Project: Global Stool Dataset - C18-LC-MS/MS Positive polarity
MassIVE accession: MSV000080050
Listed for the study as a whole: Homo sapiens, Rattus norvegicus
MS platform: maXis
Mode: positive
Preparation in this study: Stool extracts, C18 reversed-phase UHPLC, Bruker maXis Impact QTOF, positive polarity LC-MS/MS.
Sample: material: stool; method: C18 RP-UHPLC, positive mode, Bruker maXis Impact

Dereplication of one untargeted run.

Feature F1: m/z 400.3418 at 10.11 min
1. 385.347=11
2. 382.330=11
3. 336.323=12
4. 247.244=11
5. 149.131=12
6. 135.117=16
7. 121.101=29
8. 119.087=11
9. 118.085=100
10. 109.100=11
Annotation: Composition C23H46NO4+; not identified further. (p = 1.00).
Fragment ions: 109.100 = C8H13+; 118.085 = C5H12NO2+; 121.101 = C9H13+; 135.117 = C10H15+; 149.131 = C11H17+; 336.323 = C22H42NO+; 382.330 = C23H44NO3+

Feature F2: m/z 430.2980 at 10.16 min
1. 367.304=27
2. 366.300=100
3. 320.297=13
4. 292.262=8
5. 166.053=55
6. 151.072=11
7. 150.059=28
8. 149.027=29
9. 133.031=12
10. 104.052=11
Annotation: Ion C23H44NO4S+, likely [M+H]+ of C23H43NO4S; structure open. Likely class: Carboxylic acids and derivatives. (p = 0.91).
Fragment ions: 104.052 = C4H10NS+; 133.031 = C5H9O2S+; 149.027 = C5H9O3S+; 150.059 = C5H12NO2S+; 166.053 = C5H12NO3S+; 292.262 = C19H34NO+; 320.297 = C21H38NO+; 366.300 = C22H40NO3+

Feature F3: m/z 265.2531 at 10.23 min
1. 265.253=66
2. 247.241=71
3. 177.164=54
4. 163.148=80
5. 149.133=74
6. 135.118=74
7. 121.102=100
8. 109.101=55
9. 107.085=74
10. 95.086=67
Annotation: Best ion formula, uncertain: C18H33O+. (p = 0.80).
Fragment ions: 95.086 = C7H11+; 107.085 = C8H11+; 109.101 = C8H13+; 121.102 = C9H13+; 135.118 = C10H15+; 149.133 = C11H17+; 163.148 = C12H19+; 177.164 = C13H21+; 247.241 = C18H31+; 265.253 = C18H33O+ (precursor)

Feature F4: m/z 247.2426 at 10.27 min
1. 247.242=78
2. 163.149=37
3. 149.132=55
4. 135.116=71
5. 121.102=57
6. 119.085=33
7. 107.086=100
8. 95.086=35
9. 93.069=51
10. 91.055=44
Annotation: Composition C18H31+; not identified further. (p = 1.00).
Fragment ions: 91.055 = C7H7+; 93.069 = C7H9+; 95.086 = C7H11+; 107.086 = C8H11+; 119.085 = C9H11+; 121.102 = C9H13+; 135.116 = C10H15+; 149.132 = C11H17+; 163.149 = C12H19+; 247.242 = C18H31+ (precursor)

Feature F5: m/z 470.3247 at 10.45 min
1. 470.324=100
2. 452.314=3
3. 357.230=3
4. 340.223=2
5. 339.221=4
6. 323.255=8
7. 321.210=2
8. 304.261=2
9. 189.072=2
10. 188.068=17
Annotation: Ion C27H45NNaO4+, likely [M+Na]+ of C27H45NO4; structure open. (p = 0.91).
Fragment ions: 188.068 = C9H11NNaO2+; 340.223 = C20H31NNaO2+; 452.314 = C27H43NNaO3+; 470.324 = C27H45NNaO4+ (precursor)

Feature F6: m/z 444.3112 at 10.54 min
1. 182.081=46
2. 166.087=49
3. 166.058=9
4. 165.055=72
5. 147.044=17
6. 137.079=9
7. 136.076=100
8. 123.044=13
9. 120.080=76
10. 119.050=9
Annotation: Level 3: C27H41NO4 | [M+H]+ | FA 18:2 amide of tyrosine or isomer. Double-bond position and branching are not determined.
Fragment ions: 119.050 = C8H7O+; 123.044 = C7H7O2+; 136.076 = C8H10NO+; 147.044 = C9H7O2+; 165.055 = C9H9O3+; 182.081 = C9H12NO3+

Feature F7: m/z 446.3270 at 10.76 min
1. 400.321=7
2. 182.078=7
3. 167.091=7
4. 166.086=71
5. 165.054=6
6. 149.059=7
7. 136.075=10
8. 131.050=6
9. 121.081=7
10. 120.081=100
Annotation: Composition C27H44NO4+; not identified further. (p = 0.98).
Fragment ions: 120.081 = C8H10N+; 131.050 = C9H7O+; 136.075 = C8H10NO+; 149.059 = C9H9O2+; 165.054 = C9H9O3+; 166.086 = C9H12NO2+; 400.321 = C26H42NO2+

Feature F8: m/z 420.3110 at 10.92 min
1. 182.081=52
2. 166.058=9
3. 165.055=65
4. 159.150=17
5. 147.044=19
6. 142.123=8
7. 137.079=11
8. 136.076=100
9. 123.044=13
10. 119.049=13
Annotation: Tentative: Tyr-C16:0 (C25H41NO4, [M+H]+), CCCCCCCCCCCCCCCC(=O)NC(Cc1ccc(O)cc1)C(=O)O, or a close isomer. The spectrum does not place double bonds or branches.
Fragment ions: 119.049 = C8H7O+; 123.044 = C7H7O2+; 136.076 = C8H10NO+; 147.044 = C9H7O2+; 165.055 = C9H9O3+; 182.081 = C9H12NO3+

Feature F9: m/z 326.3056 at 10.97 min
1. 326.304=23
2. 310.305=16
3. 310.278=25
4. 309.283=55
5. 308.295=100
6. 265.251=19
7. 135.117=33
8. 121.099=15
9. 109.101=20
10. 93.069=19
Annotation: Composition C20H40NO2+; not identified further. (p = 1.00).
Fragment ions: 93.069 = C7H9+; 109.101 = C8H13+; 135.117 = C10H15+; 265.251 = C18H33O+; 308.295 = C20H38NO+; 326.304 = C20H40NO2+ (precursor)

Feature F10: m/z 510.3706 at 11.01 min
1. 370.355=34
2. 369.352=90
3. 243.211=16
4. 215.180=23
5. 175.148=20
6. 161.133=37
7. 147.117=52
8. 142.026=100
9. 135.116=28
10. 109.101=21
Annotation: Level 2: C29H52NO4P | [M+H]+ | CC(C)CCCC(C)C1CCC2C3CC=C4CC(OP(=O)(O)OCCN)CCC4(C)C3CCC12C.
Fragment ions: 109.101 = C8H13+; 135.116 = C10H15+; 142.026 = C2H9NO4P+; 147.117 = C11H15+; 161.133 = C12H17+; 175.148 = C13H19+; 215.180 = C16H23+; 243.211 = C18H27+; 369.352 = C27H45+ (piece *C1CCC2(C)C(=CCC3C2CCC2(C)C(C(C)CCCC(C)C)CCC32)C1)

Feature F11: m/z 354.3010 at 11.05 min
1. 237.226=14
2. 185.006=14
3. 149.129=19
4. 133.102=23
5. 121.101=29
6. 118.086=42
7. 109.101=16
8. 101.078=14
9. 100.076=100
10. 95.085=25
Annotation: Composition C21H40NO3+; not identified further. (p = 0.96).
Fragment ions: 95.085 = C7H11+; 100.076 = C5H10NO+; 109.101 = C8H13+; 118.086 = C5H12NO2+; 121.101 = C9H13+; 133.102 = C10H13+

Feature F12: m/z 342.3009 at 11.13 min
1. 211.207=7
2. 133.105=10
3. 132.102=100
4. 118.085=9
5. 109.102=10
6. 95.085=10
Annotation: Ion C20H40NO3+, likely [M+H]+ of C20H39NO3; structure open. (p = 0.93).
Ranked candidates for C20H39NO3 [M+H]+: 0.09 Leu-C14:0, CCCCCCCCCCCCCC(=O)NC(CC(C)C)C(=O)O; 0.04 3-methyl-2-(tetradecanoylamino)pentanoic acid, CCCCCCCCCCCCCC(=O)NC(C(=O)O)C(C)CC; 0.87 other
Fragment ions: 95.085 = C7H11+; 109.102 = C8H13+; 118.085 = C5H12NO2+; 132.102 = C6H14NO2+; 211.207 = C14H27O+

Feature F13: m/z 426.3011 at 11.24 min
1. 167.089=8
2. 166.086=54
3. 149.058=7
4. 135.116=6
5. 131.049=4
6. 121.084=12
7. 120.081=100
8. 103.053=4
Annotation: Ion C27H40NO3+, likely [M+H]+ of C27H39NO3; structure open. (p = 0.96).
Fragment ions: 103.053 = C8H7+; 120.081 = C8H10N+; 131.049 = C9H7O+; 135.116 = C10H15+; 166.086 = C9H12NO2+

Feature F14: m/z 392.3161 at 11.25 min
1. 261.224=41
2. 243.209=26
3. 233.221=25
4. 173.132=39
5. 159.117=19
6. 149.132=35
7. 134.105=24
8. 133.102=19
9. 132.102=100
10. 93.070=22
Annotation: Composition C24H42NO3+; not identified further. Likely class: Carboxylic acids and derivatives. (p = 0.97).
Fragment ions: 93.070 = C7H9+; 132.102 = C6H14NO2+; 133.102 = C10H13+; 149.132 = C11H17+; 159.117 = C12H15+; 173.132 = C13H17+; 243.209 = C18H27+

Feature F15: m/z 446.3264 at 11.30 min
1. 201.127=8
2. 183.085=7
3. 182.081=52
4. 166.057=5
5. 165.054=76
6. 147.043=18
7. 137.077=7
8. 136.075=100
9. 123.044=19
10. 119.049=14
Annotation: Composition C27H44NO4+; not identified further. (p = 1.00).
Fragment ions: 119.049 = C8H7O+; 123.044 = C7H7O2+; 136.075 = C8H10NO+; 147.043 = C9H7O2+; 165.054 = C9H9O3+; 182.081 = C9H12NO3+; 201.127 = C14H17O+

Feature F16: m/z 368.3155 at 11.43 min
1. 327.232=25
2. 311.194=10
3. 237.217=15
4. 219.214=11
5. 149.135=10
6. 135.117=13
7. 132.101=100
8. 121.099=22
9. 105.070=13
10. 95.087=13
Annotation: Composition C22H42NO3+; not identified further. (p = 0.91).
Ranked candidates for C22H41NO3 [M+H]+: 0.07 N-[(Z)-hexadec-9-enoyl]valine methyl ester (Z9-C16:1-NAVME), CCCCCCC=CCCCCCCCC(=O)NC(C(=O)OC)C(C)C; 0.93 other
Fragment ions: 105.070 = C8H9+; 132.101 = C6H14NO2+; 135.117 = C10H15+

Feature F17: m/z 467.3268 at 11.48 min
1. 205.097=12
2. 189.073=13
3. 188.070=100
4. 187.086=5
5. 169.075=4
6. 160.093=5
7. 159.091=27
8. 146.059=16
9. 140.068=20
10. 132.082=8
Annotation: [M+H]+ of C29H42N2O3. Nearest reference: FA 18:2 amide of tryptophan; the fit is partial.
Fragment ions: 132.082 = C9H10N+; 146.059 = C9H8NO+; 159.091 = C10H11N2+; 187.086 = C11H11N2O+; 188.070 = C11H10NO2+; 205.097 = C11H13N2O2+

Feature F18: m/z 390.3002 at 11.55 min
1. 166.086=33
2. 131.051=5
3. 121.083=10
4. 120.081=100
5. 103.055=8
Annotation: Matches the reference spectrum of Phe-C15:0. Formula C24H39NO3, ion [M+H]+, structure CCCCCCCCCCCCCCC(=O)NC(Cc1ccccc1)C(=O)O. The spectrum does not place double bonds or branches.
Fragment ions: 103.055 = C8H7+; 120.081 = C8H10N+; 166.086 = C9H12NO2+

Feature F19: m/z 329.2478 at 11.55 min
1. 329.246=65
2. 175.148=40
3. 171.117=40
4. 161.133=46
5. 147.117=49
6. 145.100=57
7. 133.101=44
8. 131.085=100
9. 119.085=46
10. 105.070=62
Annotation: C22H32O2, [M+H]+: FA 22:6 or an isomer (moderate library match).
Fragment ions: 105.070 = C8H9+; 119.085 = C9H11+; 131.085 = C10H11+; 133.101 = C10H13+; 145.100 = C11H13+; 147.117 = C11H15+; 161.133 = C12H17+; 171.117 = C13H15+; 175.148 = C13H19+; 329.246 = C22H33O2+ (precursor)

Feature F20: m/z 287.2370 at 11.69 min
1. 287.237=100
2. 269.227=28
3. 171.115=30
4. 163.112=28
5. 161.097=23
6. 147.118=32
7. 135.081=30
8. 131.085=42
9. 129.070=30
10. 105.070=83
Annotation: Composition C20H31O+; not identified further. (p = 1.00).
Fragment ions: 105.070 = C8H9+; 129.070 = C10H9+; 131.085 = C10H11+; 135.081 = C9H11O+; 161.097 = C11H13O+; 163.112 = C11H15O+; 171.115 = C13H15+; 269.227 = C20H29+; 287.237 = C20H31O+ (precursor)

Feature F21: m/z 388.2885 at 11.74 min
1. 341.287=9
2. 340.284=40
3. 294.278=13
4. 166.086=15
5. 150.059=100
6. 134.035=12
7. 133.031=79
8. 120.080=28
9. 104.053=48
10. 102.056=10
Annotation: Neutral formula C21H41NO3S ([M+H]+); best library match Met-C16:0, SMILES CCCCCCCCCCCCCCCC(=O)NC(CCSC)C(=O)O. The spectrum does not place double bonds or branches.
Fragment ions: 102.056 = C4H8NO2+; 104.053 = C4H10NS+; 133.031 = C5H9O2S+; 150.059 = C5H12NO2S+; 294.278 = C19H36NO+; 340.284 = C20H38NO3+

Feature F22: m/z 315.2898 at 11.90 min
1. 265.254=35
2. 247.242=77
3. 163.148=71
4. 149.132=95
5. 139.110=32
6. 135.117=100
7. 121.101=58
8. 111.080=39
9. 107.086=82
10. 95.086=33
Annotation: Ion C19H39O3+, likely [M+H]+ of C19H38O3; structure open. (p = 0.98).
Fragment ions: 95.086 = C7H11+; 107.086 = C8H11+; 111.080 = C7H11O+; 121.101 = C9H13+; 135.117 = C10H15+; 139.110 = C9H15O+; 149.132 = C11H17+; 163.148 = C12H19+; 247.242 = C18H31+; 265.254 = C18H33O+

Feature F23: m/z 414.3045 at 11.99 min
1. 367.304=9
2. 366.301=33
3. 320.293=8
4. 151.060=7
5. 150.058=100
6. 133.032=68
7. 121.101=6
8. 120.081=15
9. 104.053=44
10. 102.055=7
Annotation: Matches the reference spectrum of FA 18:1 amide of methionine: C23H43NO3S, ion [M+H]+.
Fragment ions: 102.055 = C4H8NO2+; 104.053 = C4H10NS+; 120.081 = C8H10N+; 121.101 = C9H13+; 133.032 = C5H9O2S+; 150.058 = C5H12NO2S+; 320.293 = C21H38NO+; 366.301 = C22H40NO3+

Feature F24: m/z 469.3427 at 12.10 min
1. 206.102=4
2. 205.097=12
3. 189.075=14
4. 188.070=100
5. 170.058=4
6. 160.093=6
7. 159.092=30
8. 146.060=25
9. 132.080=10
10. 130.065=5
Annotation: Ion C29H45N2O3+, likely [M+H]+ of C29H44N2O3; structure open. (p = 0.97).
Fragment ions: 130.065 = C9H8N+; 132.080 = C9H10N+; 146.060 = C9H8NO+; 159.092 = C10H11N2+; 188.070 = C11H10NO2+; 205.097 = C11H13N2O2+

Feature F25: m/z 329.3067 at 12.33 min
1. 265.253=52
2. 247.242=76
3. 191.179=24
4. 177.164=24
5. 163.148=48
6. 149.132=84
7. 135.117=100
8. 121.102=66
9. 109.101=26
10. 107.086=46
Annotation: Ion C20H41O3+, likely [M+H]+ of C20H40O3; structure open. (p = 0.97).
Ranked candidates for C20H40O3 [M+H]+: 0.08 ethyl 18-hydroxyoctadecanoate, CCOC(=O)CCCCCCCCCCCCCCCCCO; 0.06 ethyl 12-hydroxyoctadecanoate, CCCCCCC(O)CCCCCCCCCCC(=O)OCC; 0.04 ethyl 10-hydroxyoctadecanoate, CCCCCCCCC(O)CCCCCCCCC(=O)OCC; 0.82 other
Fragment ions: 107.086 = C8H11+; 109.101 = C8H13+; 121.102 = C9H13+; 135.117 = C10H15+; 149.132 = C11H17+; 163.148 = C12H19+; 177.164 = C13H21+; 247.242 = C18H31+; 265.253 = C18H33O+

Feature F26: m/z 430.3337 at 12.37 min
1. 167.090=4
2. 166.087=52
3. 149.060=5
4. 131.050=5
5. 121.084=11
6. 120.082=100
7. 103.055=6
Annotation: Composition C27H44NO3+; not identified further. (p = 1.00).
Fragment ions: 103.055 = C8H7+; 120.082 = C8H10N+; 131.050 = C9H7O+; 149.060 = C9H9O2+; 166.087 = C9H12NO2+

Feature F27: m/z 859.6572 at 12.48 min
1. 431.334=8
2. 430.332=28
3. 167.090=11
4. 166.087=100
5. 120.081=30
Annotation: Composition C54H87N2O6+; not identified further. (p = 0.98).
Fragment ions: 120.081 = C8H10N+; 166.087 = C9H12NO2+; 430.332 = C27H44NO3+

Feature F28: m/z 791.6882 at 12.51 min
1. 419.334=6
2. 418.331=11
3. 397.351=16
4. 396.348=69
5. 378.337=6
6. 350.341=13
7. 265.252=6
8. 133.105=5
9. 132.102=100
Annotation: Composition C48H91N2O6+; not identified further. Likely class: Carboxylic acids and derivatives. (p = 0.98).
Fragment ions: 132.102 = C6H14NO2+; 265.252 = C18H33O+; 350.341 = C23H44NO+; 378.337 = C24H44NO2+; 396.348 = C24H46NO3+; 418.331 = C26H44NO3+

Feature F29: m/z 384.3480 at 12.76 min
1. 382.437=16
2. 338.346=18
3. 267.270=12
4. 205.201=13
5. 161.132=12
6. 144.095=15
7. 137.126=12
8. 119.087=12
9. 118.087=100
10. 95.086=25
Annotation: Composition C23H46NO3+; not identified further. Likely class: Carboxylic acids and derivatives. (p = 0.95).
Fragment ions: 95.086 = C7H11+; 118.087 = C5H12NO2+; 161.132 = C12H17+; 267.270 = C18H35O+

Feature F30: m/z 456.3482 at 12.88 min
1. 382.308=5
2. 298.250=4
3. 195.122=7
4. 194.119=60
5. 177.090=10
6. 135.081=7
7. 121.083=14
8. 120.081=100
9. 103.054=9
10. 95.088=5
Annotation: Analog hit: FA 18:2 amide of phenylalanine | [M+H]+ | delta +28.0313 | +C2H4. Ion C29H46NO3+, neutral C29H45NO3. The link is tentative.
Fragment ions: 103.054 = C8H7+; 120.081 = C8H10N+; 135.081 = C9H11O+; 177.090 = C11H13O2+; 194.119 = C11H16NO2+
